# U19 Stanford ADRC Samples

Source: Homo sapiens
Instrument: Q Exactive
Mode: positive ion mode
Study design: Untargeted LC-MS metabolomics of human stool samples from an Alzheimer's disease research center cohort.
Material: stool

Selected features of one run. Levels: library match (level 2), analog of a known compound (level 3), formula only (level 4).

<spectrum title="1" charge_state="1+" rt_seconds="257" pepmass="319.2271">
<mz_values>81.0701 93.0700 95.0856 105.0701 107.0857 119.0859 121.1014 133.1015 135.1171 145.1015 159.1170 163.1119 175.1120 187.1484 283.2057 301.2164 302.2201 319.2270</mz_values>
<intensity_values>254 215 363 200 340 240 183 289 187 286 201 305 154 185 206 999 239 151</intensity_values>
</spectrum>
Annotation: Ion formula C20H31O3+; adduct and structure open.
Annotated peaks: 319.2270 C20H31O3+ precursor | 301.2164 C20H29O2+ (loss of H2O) | 283.2057 C20H27O+ (loss of 2 H2O) | 187.1484 C14H19+ | 175.1120 C12H15O+ | 163.1119 C11H15O+ | 159.1170 C12H15+ | 145.1015 C11H13+ | 135.1171 C10H15+ | 133.1015 C10H13+ | 121.1014 C9H13+ | 119.0859 C9H11+ | 107.0857 C8H11+ | 105.0701 C8H9+ | 95.0856 C7H11+ | 93.0700 C7H9+ | 81.0701 C6H9+

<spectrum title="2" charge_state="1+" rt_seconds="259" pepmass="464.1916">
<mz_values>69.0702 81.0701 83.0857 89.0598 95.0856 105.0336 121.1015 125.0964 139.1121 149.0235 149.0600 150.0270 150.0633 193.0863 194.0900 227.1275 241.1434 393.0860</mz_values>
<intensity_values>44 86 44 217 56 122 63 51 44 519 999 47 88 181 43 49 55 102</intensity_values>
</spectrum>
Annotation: C23H30NO9+; most likely C23H26O9 as [M+NH4]+. No structure assigned.
Candidates for C23H26O9 [M+NH4]+, with the chance of each: O=C(OCCOCCOC(=O)c1ccccc1C(=O)OCCOCCO)c1ccccc1 (in silico) 0.23 | none of these 0.77
Annotated peaks: 241.1434 C13H21O4+ | 227.1275 C12H19O4+ | 193.0863 C11H13O3+ | 149.0600 C9H9O2+ | 149.0235 C8H5O3+ | 139.1121 C9H15O+ | 125.0964 C8H13O+ | 121.1015 C9H13+ | 105.0336 C7H5O+ | 95.0856 C7H11+ | 89.0598 C4H9O2+ | 83.0857 C6H11+ | 81.0701 C6H9+ | 69.0702 C5H9+

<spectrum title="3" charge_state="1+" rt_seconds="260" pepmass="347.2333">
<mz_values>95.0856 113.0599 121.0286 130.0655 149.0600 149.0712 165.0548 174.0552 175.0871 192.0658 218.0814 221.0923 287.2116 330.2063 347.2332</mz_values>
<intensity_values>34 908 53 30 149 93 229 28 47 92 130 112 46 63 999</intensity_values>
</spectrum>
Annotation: Ion formula C20H31N2O3+; adduct and structure open.
Annotated peaks: 347.2332 C20H31N2O3+ precursor | 330.2063 C20H28NO3+ (loss of NH3) | 287.2116 C18H27N2O+ (loss of C2H4O2) | 221.0923 C11H13N2O3+ | 218.0814 C12H12NO3+ | 192.0658 C10H10NO3+ | 175.0871 C10H11N2O+ | 165.0548 C9H9O3+ | 149.0712 C8H9N2O+ | 149.0600 C9H9O2+ | 121.0286 C7H5O2+ | 113.0599 C6H9O2+

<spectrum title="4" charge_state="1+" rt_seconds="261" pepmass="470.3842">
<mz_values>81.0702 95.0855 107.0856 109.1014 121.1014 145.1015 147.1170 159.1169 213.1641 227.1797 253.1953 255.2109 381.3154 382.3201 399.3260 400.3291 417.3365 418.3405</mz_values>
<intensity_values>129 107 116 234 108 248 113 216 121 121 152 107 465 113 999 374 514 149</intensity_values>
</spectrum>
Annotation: C27H52NO5+; most likely C27H48O5 as [M+NH4]+. No structure assigned.
Candidates for C27H48O5 [M+NH4]+, with the chance of each: 5beta-Bufol, CC(CCCC(C)(O)CO)C1CCC2C3C(O)CC4CC(O)CCC4(C)C3CC(O)C12C 0.14 | 5b-Cholestane-3a,7a,12a,24,25-pentol, CC(CCC(O)C(C)(C)O)C1CCC2C3C(O)CC4CC(O)CCC4(C)C3CC(O)C12C 0.08 | 5b-Cholestane-3a,7a,12a,23R,25-pentol, CC(CC(O)CC(C)(C)O)C1CCC2C3C(O)CC4CC(O)CCC4(C)C3CC(O)C12C 0.05 | 5beta-cholestane-3alpha,7alpha,12alpha,24,26-pentol, CC(CO)C(O)CCC(C)C1CCC2C3C(O)CC4CC(O)CCC4(C)C3CC(O)C12C 0.04 | none of these 0.69
Annotated peaks: 417.3365 C27H45O3+ (loss of 2 H2O + NH3) | 399.3260 C27H43O2+ (loss of H9NO3) | 381.3154 C27H41O+ (loss of H11NO4) | 255.2109 C19H27+ | 253.1953 C19H25+ | 227.1797 C17H23+ | 213.1641 C16H21+ | 159.1169 C12H15+ | 147.1170 C11H15+ | 145.1015 C11H13+ | 121.1014 C9H13+ | 109.1014 C8H13+ | 107.0856 C8H11+ | 95.0855 C7H11+ | 81.0702 C6H9+

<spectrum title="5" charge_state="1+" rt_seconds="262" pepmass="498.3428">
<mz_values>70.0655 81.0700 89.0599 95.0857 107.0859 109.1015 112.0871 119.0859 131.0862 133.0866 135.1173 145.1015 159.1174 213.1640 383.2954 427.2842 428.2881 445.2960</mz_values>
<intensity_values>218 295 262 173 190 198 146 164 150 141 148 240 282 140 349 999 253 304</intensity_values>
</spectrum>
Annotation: Ion formula C27H48NO7+; adduct and structure open.
Annotated peaks: 445.2960 C27H41O5+ (loss of 2 H2O + NH3) | 427.2842 C27H39O4+ (loss of H9NO3) | 383.2954 C26H39O2+ | 213.1640 C16H21+ | 159.1174 C12H15+ | 145.1015 C11H13+ | 135.1173 C10H15+ | 131.0862 C10H11+ | 119.0859 C9H11+ | 109.1015 C8H13+ | 107.0859 C8H11+ | 95.0857 C7H11+ | 81.0700 C6H9+

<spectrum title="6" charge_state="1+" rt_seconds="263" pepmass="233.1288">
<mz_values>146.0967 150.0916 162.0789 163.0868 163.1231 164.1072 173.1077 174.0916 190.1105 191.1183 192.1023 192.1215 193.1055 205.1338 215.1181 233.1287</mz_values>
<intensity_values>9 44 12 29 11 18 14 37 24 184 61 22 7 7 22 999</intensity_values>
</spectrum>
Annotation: Ion formula C13H17N2O2+; adduct and structure open.
Annotated peaks: 233.1287 C13H17N2O2+ precursor | 215.1181 C13H15N2O+ (loss of H2O) | 192.1023 C11H14NO2+ (loss of C2H3N) | 191.1183 C11H15N2O+ (loss of C2H2O) | 190.1105 C11H14N2O+• | 174.0916 C11H12NO+ (loss of C2H5NO) | 173.1077 C11H13N2+ (loss of C2H4O2) | 164.1072 C10H14NO+ (loss of C3H3NO) | 163.1231 C10H15N2+ (loss of C3H2O2) | 163.0868 C9H11N2O+ (loss of C4H6O) | 150.0916 C9H12NO+ (loss of C4H5NO) | 146.0967 C10H12N+ (loss of C3H5NO2)

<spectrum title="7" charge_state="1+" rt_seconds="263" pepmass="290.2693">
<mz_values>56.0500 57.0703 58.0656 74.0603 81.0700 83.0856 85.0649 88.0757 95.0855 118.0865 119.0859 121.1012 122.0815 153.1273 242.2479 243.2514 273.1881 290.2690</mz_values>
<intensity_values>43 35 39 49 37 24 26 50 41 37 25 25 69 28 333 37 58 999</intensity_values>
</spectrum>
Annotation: Tentative composition C16H36NO3+.
Annotated peaks: 290.2690 C16H36NO3+ precursor | 242.2479 C15H32NO+ (loss of CH4O2) | 153.1273 C10H17O+ | 122.0815 C4H12NO3+ | 121.1012 C9H13+ | 119.0859 C9H11+ | 118.0865 C5H12NO2+ | 95.0855 C7H11+ | 88.0757 C4H10NO+ | 85.0649 C5H9O+ | 83.0856 C6H11+ | 81.0700 C6H9+ | 74.0603 C3H8NO+ | 58.0656 C3H8N+ | 57.0703 C4H9+ | 56.0500 C3H6N+

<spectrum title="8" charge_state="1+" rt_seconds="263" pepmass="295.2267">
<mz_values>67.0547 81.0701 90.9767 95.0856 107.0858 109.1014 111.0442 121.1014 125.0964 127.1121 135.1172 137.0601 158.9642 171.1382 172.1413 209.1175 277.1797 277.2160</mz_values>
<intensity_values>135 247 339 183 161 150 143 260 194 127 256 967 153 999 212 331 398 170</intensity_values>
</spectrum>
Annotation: Ion formula C18H31O3+; adduct and structure open.
Annotated peaks: 277.2160 C18H29O2+ (loss of H2O) | 209.1175 C12H17O3+ (loss of C6H14) | 171.1382 C10H19O2+ | 137.0601 C8H9O2+ | 135.1172 C10H15+ | 127.1121 C8H15O+ | 125.0964 C8H13O+ | 121.1014 C9H13+ | 111.0442 C6H7O2+ | 109.1014 C8H13+ | 107.0858 C8H11+ | 95.0856 C7H11+ | 81.0701 C6H9+ | 67.0547 C5H7+

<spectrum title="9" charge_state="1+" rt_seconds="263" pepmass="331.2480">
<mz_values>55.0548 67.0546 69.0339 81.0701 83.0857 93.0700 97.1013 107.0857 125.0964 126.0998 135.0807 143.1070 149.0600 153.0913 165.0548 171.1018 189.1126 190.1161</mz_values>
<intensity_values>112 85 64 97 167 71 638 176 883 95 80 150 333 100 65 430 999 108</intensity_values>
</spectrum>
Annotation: C18H35O5+; most likely C18H34O5 as [M+H]+. No structure assigned.
Annotated peaks: 189.1126 C9H17O4+ | 171.1018 C9H15O3+ | 153.0913 C9H13O2+ | 149.0600 C9H9O2+ | 143.1070 C8H15O2+ | 135.0807 C9H11O+ | 125.0964 C8H13O+ | 107.0857 C8H11+ | 97.1013 C7H13+ | 93.0700 C7H9+ | 83.0857 C6H11+ | 81.0701 C6H9+ | 69.0339 C4H5O+ | 67.0546 C5H7+ | 55.0548 C4H7+

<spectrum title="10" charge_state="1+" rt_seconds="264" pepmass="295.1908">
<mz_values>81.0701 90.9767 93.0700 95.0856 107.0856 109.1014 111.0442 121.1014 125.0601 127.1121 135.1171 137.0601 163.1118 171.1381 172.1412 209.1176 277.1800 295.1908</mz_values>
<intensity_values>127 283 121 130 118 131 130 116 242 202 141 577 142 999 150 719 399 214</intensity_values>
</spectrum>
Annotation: Ion formula C17H27O4+; adduct and structure open.
Annotated peaks: 295.1908 C17H27O4+ precursor | 277.1800 C17H25O3+ (loss of H2O) | 209.1176 C12H17O3+ (loss of C5H10O) | 171.1381 C10H19O2+ | 163.1118 C11H15O+ | 137.0601 C8H9O2+ | 135.1171 C10H15+ | 127.1121 C8H15O+ | 125.0601 C7H9O2+ | 121.1014 C9H13+ | 111.0442 C6H7O2+ | 109.1014 C8H13+ | 107.0856 C8H11+ | 95.0856 C7H11+ | 93.0700 C7H9+ | 81.0701 C6H9+

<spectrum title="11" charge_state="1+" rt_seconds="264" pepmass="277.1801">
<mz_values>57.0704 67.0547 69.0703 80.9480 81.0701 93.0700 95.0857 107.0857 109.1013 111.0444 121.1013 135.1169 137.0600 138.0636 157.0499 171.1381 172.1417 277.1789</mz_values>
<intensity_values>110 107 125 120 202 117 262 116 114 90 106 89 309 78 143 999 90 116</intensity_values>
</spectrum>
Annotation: Ion formula C17H25O3+; adduct and structure open.
Candidates for C17H24O3 [M+H]+, with the chance of each: shogaol, CCCCCC=CC(=O)CCc1ccc(O)c(OC)c1 0.17 | none of these 0.83
Annotated peaks: 277.1789 C17H25O3+ precursor | 171.1381 C10H19O2+ | 137.0600 C8H9O2+ | 135.1169 C10H15+ | 121.1013 C9H13+ | 111.0444 C6H7O2+ | 109.1013 C8H13+ | 107.0857 C8H11+ | 95.0857 C7H11+ | 93.0700 C7H9+ | 81.0701 C6H9+ | 69.0703 C5H9+ | 67.0547 C5H7+ | 57.0704 C4H9+

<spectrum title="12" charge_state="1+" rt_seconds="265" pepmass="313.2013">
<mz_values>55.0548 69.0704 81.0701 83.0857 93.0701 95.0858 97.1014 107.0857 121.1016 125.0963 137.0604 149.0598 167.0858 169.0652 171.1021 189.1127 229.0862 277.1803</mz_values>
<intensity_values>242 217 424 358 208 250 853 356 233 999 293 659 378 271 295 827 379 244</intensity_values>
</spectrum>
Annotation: Tentative composition C17H29O5+.
Annotated peaks: 277.1803 C17H25O3+ (loss of 2 H2O) | 189.1127 C9H17O4+ | 171.1021 C9H15O3+ | 169.0652 C12H9O+ | 167.0858 C13H11+ | 149.0598 C9H9O2+ | 137.0604 C8H9O2+ | 125.0963 C8H13O+ | 121.1016 C9H13+ | 107.0857 C8H11+ | 97.1014 C7H13+ | 95.0858 C7H11+ | 93.0701 C7H9+ | 83.0857 C6H11+ | 81.0701 C6H9+ | 69.0704 C5H9+ | 55.0548 C4H7+

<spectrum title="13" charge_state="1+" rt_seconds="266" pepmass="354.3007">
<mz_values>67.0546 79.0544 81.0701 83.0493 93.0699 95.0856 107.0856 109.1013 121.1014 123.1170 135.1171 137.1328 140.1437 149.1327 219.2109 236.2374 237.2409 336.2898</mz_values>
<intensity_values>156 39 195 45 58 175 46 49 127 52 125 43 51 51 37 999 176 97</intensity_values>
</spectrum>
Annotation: C21H40NO3+; most likely C21H39NO3 as [M+H]+. No structure assigned.
Annotated peaks: 336.2898 C21H38NO2+ (loss of H2O) | 236.2374 C16H30N+ | 149.1327 C11H17+ | 140.1437 C9H18N+ | 137.1328 C10H17+ | 135.1171 C10H15+ | 123.1170 C9H15+ | 121.1014 C9H13+ | 109.1013 C8H13+ | 107.0856 C8H11+ | 95.0856 C7H11+ | 93.0699 C7H9+ | 83.0493 C5H7O+ | 81.0701 C6H9+ | 67.0546 C5H7+

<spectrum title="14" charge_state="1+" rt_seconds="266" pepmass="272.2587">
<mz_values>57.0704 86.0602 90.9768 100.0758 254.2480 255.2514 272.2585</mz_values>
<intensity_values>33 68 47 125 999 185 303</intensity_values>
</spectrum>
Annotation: C16H34NO2+; most likely C16H33NO2 as [M+H]+. No structure assigned.
Candidates for C16H33NO2 [M+H]+, with the chance of each: CCCCCCCCCCCCN1CCOC(O)C1 (in silico) 0.11 | none of these 0.89
Annotated peaks: 272.2585 C16H34NO2+ precursor | 254.2480 C16H32NO+ (loss of H2O) | 100.0758 C5H10NO+ | 86.0602 C4H8NO+

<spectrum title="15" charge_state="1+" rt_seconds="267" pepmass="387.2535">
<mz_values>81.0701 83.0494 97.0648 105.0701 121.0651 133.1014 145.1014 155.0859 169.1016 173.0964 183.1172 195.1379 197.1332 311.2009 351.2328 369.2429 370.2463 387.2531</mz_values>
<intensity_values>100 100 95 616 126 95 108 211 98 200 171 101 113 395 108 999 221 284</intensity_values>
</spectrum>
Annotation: Ion formula C24H35O4+; adduct and structure open.
Candidates, with the chance of each: 12alpha-hydroxy-3-oxochola-4,6-dien-24-oate, CC(CCC(=O)O)C1CCC2C3C=CC4=CC(=O)CCC4(C)C3CC(O)C12C as [M+H]+ 0.30 | 7alpha,12alpha-dihydroxy-3-oxochol-4-en-24-oate, CC(CCC(=O)O)C1CCC2C3C(O)CC4=CC(=O)CCC4(C)C3CC(O)C12C as [M+H-H2O]+ 0.05 | none of these 0.65
Annotated peaks: 387.2531 C24H35O4+ precursor | 369.2429 C24H33O3+ (loss of H2O) | 351.2328 C24H31O2+ (loss of 2 H2O) | 311.2009 C21H27O2+ (loss of C3H8O2) | 197.1332 C15H17+ | 195.1379 C12H19O2+ | 183.1172 C14H15+ | 173.0964 C12H13O+ | 169.1016 C13H13+ | 155.0859 C12H11+ | 145.1014 C11H13+ | 133.1014 C10H13+ | 121.0651 C8H9O+ | 105.0701 C8H9+ | 97.0648 C6H9O+ | 83.0494 C5H7O+ | 81.0701 C6H9+

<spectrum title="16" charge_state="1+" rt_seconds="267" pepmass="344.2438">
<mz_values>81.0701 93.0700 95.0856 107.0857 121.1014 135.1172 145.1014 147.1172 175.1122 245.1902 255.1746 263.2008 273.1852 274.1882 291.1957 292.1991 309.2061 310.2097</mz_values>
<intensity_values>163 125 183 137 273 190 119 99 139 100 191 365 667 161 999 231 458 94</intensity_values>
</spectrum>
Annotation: C18H34NO5+; most likely C18H30O5 as [M+NH4]+. No structure assigned.
Annotated peaks: 309.2061 C18H29O4+ (loss of H2O + NH3) | 291.1957 C18H27O3+ (loss of 2 H2O + NH3) | 273.1852 C18H25O2+ (loss of H9NO3) | 263.2008 C17H27O2+ (loss of CH7NO3) | 255.1746 C18H23O+ (loss of H11NO4) | 245.1902 C17H25O+ (loss of CH9NO4) | 175.1122 C12H15O+ | 147.1172 C11H15+ | 145.1014 C11H13+ | 135.1172 C10H15+ | 121.1014 C9H13+ | 107.0857 C8H11+ | 95.0856 C7H11+ | 93.0700 C7H9+ | 81.0701 C6H9+

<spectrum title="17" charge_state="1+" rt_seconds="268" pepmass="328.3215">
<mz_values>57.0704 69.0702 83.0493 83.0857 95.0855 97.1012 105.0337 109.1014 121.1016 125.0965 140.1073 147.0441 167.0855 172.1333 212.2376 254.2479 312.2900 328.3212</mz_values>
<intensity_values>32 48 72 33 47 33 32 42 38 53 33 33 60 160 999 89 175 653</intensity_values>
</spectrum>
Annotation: Ion formula C20H42NO2+; adduct and structure open.
Annotated peaks: 328.3212 C20H42NO2+ precursor | 312.2900 C19H38NO2+ (loss of CH4) | 254.2479 C16H32NO+ (loss of C4H10O) | 212.2376 C14H30N+ | 172.1333 C9H18NO2+ | 125.0965 C8H13O+ | 109.1014 C8H13+ | 95.0855 C7H11+ | 83.0493 C5H7O+ | 69.0702 C5H9+

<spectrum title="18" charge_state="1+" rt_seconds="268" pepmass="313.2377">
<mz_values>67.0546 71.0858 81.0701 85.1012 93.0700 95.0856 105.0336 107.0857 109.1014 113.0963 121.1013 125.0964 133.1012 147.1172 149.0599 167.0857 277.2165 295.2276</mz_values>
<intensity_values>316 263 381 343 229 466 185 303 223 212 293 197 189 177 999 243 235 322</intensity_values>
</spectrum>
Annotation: Ion formula C18H33O4+; adduct and structure open.
Annotated peaks: 295.2276 C18H31O3+ (loss of H2O) | 277.2165 C18H29O2+ (loss of 2 H2O) | 149.0599 C9H9O2+ | 147.1172 C11H15+ | 133.1012 C10H13+ | 125.0964 C8H13O+ | 121.1013 C9H13+ | 113.0963 C7H13O+ | 109.1014 C8H13+ | 107.0857 C8H11+ | 105.0336 C7H5O+ | 95.0856 C7H11+ | 93.0700 C7H9+ | 85.1012 C6H13+ | 81.0701 C6H9+ | 71.0858 C5H11+ | 67.0546 C5H7+

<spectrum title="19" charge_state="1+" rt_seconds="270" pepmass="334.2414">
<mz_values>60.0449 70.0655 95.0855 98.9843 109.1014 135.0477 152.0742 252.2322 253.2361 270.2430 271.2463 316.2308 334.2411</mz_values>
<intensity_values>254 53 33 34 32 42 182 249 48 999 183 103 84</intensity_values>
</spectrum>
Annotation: C17H36NO3S+; most likely C17H35NO3S as [M+H]+. No structure assigned.
Candidates for C17H35NO3S [M+H]+, with the chance of each: CCCCCCCCCCCC(=O)NC(CO)CCS(C)=O (in silico) 0.19 | none of these 0.81
Annotated peaks: 334.2411 C17H36NO3S+ precursor | 316.2308 C17H34NO2S+ (loss of H2O) | 270.2430 C16H32NO2+ (loss of CH4OS) | 252.2322 C16H30NO+ (loss of CH6O2S) | 152.0742 C5H14NO2S+ | 135.0477 C5H11O2S+ | 70.0655 C4H8N+ | 60.0449 C2H6NO+

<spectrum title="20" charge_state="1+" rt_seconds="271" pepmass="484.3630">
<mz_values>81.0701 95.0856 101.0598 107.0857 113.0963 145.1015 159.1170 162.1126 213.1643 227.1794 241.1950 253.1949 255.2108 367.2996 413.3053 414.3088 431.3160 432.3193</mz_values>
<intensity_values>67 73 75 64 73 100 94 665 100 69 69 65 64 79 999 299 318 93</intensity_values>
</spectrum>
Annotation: Ion formula C27H50NO6+; adduct and structure open.
Annotated peaks: 431.3160 C27H43O4+ (loss of 2 H2O + NH3) | 413.3053 C27H41O3+ (loss of H9NO3) | 367.2996 C26H39O+ | 255.2108 C19H27+ | 253.1949 C19H25+ | 241.1950 C18H25+ | 227.1794 C17H23+ | 213.1643 C16H21+ | 162.1126 C7H16NO3+ | 159.1170 C12H15+ | 145.1015 C11H13+ | 113.0963 C7H13O+ | 107.0857 C8H11+ | 101.0598 C5H9O2+ | 95.0856 C7H11+ | 81.0701 C6H9+

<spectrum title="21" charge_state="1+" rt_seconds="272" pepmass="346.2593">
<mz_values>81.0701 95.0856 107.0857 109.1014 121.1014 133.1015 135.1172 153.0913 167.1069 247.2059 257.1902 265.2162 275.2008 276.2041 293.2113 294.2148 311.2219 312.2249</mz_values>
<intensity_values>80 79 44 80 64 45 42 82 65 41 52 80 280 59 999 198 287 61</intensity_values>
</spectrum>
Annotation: C18H36NO5+; most likely C18H32O5 as [M+NH4]+. No structure assigned. Likely class: Fatty Acyls.
Annotated peaks: 311.2219 C18H31O4+ (loss of H2O + NH3) | 293.2113 C18H29O3+ (loss of 2 H2O + NH3) | 275.2008 C18H27O2+ (loss of H9NO3) | 265.2162 C17H29O2+ (loss of CH7NO3) | 257.1902 C18H25O+ (loss of H11NO4) | 247.2059 C17H27O+ (loss of CH9NO4) | 167.1069 C10H15O2+ | 153.0913 C9H13O2+ | 135.1172 C10H15+ | 133.1015 C10H13+ | 121.1014 C9H13+ | 109.1014 C8H13+ | 107.0857 C8H11+ | 95.0856 C7H11+ | 81.0701 C6H9+

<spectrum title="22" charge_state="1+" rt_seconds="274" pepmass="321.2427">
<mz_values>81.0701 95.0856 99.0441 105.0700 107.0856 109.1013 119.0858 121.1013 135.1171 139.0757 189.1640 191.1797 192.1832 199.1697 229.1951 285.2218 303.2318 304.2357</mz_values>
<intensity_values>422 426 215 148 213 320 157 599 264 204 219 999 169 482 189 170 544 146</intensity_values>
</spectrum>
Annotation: Level 3: related to the [M+H]+ ion of Sclareolide, CC1(C)CCCC2(C)C1CCC1(C)OC(=O)CC12, with +C4H6O (+70.0419 Da). (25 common, 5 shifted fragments) So [M+H]+ of C20H32O3. The formula is firmer than the structure.
Annotated peaks: 303.2318 C20H31O2+ (loss of H2O) | 285.2218 C20H29O+ (loss of 2 H2O) | 191.1797 C14H23+ | 189.1640 C14H21+ | 139.0757 C8H11O2+ | 135.1171 C10H15+ | 121.1013 C9H13+ | 119.0858 C9H11+ | 109.1013 C8H13+ | 107.0856 C8H11+ | 95.0856 C7H11+ | 81.0701 C6H9+

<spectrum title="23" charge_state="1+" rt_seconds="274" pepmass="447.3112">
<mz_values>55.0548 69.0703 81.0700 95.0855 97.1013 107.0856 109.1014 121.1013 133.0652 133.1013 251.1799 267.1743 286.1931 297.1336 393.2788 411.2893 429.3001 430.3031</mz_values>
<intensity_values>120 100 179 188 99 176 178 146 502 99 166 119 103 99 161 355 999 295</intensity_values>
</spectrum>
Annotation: Ion formula C27H43O5+; adduct and structure open.
Annotated peaks: 429.3001 C27H41O4+ (loss of H2O) | 411.2893 C27H39O3+ (loss of 2 H2O) | 393.2788 C27H37O2+ (loss of 3 H2O) | 286.1931 C19H26O2+• | 133.1013 C10H13+ | 133.0652 C9H9O+ | 121.1013 C9H13+ | 109.1014 C8H13+ | 107.0856 C8H11+ | 97.1013 C7H13+ | 95.0855 C7H11+ | 81.0700 C6H9+ | 69.0703 C5H9+ | 55.0548 C4H7+

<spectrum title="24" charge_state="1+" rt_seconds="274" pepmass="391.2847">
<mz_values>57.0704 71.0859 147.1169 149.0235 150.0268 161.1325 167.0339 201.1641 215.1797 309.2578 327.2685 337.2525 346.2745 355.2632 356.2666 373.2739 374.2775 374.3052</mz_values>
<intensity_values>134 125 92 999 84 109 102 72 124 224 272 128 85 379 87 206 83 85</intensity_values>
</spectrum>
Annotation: Ion formula C24H39O4+; adduct and structure open.
Annotated peaks: 373.2739 C24H37O3+ (loss of H2O) | 355.2632 C24H35O2+ (loss of 2 H2O) | 337.2525 C24H33O+ (loss of 3 H2O) | 327.2685 C23H35O+ (loss of CH2O2 + H2O) | 309.2578 C23H33+ (loss of CH6O4) | 215.1797 C16H23+ | 201.1641 C15H21+ | 167.0339 C8H7O4+ | 161.1325 C12H17+ | 149.0235 C8H5O3+ | 147.1169 C11H15+ | 71.0859 C5H11+ | 57.0704 C4H9+

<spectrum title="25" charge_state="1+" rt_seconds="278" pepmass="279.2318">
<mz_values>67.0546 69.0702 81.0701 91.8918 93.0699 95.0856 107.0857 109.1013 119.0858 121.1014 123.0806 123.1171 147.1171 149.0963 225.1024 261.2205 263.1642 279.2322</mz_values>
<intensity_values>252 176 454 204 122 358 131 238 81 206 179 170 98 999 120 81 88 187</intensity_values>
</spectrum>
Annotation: Ion formula C18H31O2+; adduct and structure open.
Annotated peaks: 279.2322 C18H31O2+ precursor | 149.0963 C10H13O+ | 147.1171 C11H15+ | 123.1171 C9H15+ | 123.0806 C8H11O+ | 121.1014 C9H13+ | 119.0858 C9H11+ | 109.1013 C8H13+ | 107.0857 C8H11+ | 95.0856 C7H11+ | 93.0699 C7H9+ | 81.0701 C6H9+ | 69.0702 C5H9+ | 67.0546 C5H7+

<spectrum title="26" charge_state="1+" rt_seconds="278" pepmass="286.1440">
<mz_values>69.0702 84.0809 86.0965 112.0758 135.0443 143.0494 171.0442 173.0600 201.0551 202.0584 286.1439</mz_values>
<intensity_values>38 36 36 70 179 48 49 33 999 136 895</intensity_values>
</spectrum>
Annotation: [M+H]+, C17H19NO3, O=C(C=CC=Cc1ccc2c(c1)OCO2)N1CCCCC1, Piperine [level 2] Isomers are not excluded.
Annotated peaks: 286.1439 C17H20NO3+ precursor | 201.0551 C12H9O3+ (*C(=O)C=CC=Cc1ccc2c(c1)OCO2) | 173.0600 C11H9O2+ (*C=CC=Cc1ccc2c(c1)OCO2) | 171.0442 C11H7O2+ | 143.0494 C10H7O+ | 135.0443 C8H7O2+ | 112.0758 C6H10NO+ (*C(=O)N1CCCCC1) | 86.0965 C5H12N+ (*N1CCCCC1) | 84.0809 C5H10N+ tetrahydropyridinium (piperidine type) | 69.0702 C5H9+

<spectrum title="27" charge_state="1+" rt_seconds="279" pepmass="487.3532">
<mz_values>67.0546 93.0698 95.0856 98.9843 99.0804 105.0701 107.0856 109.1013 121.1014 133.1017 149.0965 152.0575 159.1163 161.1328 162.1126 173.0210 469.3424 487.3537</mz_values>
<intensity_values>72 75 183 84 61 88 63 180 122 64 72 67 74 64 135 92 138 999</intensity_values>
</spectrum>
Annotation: Tentative composition C29H47N2O4+.
Annotated peaks: 487.3537 C29H47N2O4+ precursor | 469.3424 C29H45N2O3+ (loss of H2O) | 162.1126 C7H16NO3+ | 161.1328 C12H17+ | 159.1163 C12H15+ | 152.0575 C7H8N2O2+• | 149.0965 C10H13O+ | 133.1017 C10H13+ | 121.1014 C9H13+ | 109.1013 C8H13+ | 107.0856 C8H11+ | 105.0701 C8H9+ | 99.0804 C6H11O+ | 95.0856 C7H11+ | 93.0698 C7H9+ | 67.0546 C5H7+

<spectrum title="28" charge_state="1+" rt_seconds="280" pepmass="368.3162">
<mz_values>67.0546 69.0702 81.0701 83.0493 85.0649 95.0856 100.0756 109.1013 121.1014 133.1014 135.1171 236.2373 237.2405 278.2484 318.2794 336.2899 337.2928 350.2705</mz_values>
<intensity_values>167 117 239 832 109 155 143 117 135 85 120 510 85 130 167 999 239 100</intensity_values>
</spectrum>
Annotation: C22H42NO3+; most likely C22H41NO3 as [M+H]+. No structure assigned.
Annotated peaks: 336.2899 C21H38NO2+ (loss of CH4O) | 318.2794 C21H36NO+ (loss of CH6O2) | 278.2484 C18H32NO+ (loss of C4H10O2) | 236.2373 C16H30N+ | 135.1171 C10H15+ | 133.1014 C10H13+ | 121.1014 C9H13+ | 109.1013 C8H13+ | 100.0756 C5H10NO+ | 95.0856 C7H11+ | 85.0649 C5H9O+ | 83.0493 C5H7O+ | 81.0701 C6H9+ | 69.0702 C5H9+ | 67.0546 C5H7+

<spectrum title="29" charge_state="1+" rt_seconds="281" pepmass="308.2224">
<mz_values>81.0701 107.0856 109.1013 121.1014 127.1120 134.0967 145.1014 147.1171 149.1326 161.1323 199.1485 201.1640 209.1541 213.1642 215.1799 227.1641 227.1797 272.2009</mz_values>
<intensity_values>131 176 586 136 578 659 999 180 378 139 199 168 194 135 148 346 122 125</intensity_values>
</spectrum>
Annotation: Ion formula C18H30NO3+; adduct and structure open.
Annotated peaks: 272.2009 C18H26NO+ (loss of 2 H2O) | 227.1797 C17H23+ (loss of CH7NO3) | 227.1641 C13H23O3+ (loss of C5H7N) | 215.1799 C16H23+ (loss of C2H7NO3) | 213.1642 C16H21+ (loss of C2H9NO3) | 209.1541 C13H21O2+ (loss of C5H9NO) | 201.1640 C15H21+ | 199.1485 C15H19+ | 161.1323 C12H17+ | 149.1326 C11H17+ | 147.1171 C11H15+ | 145.1014 C11H13+ | 134.0967 C9H12N+ | 127.1120 C8H15O+ | 121.1014 C9H13+ | 109.1013 C8H13+ | 107.0856 C8H11+ | 81.0701 C6H9+
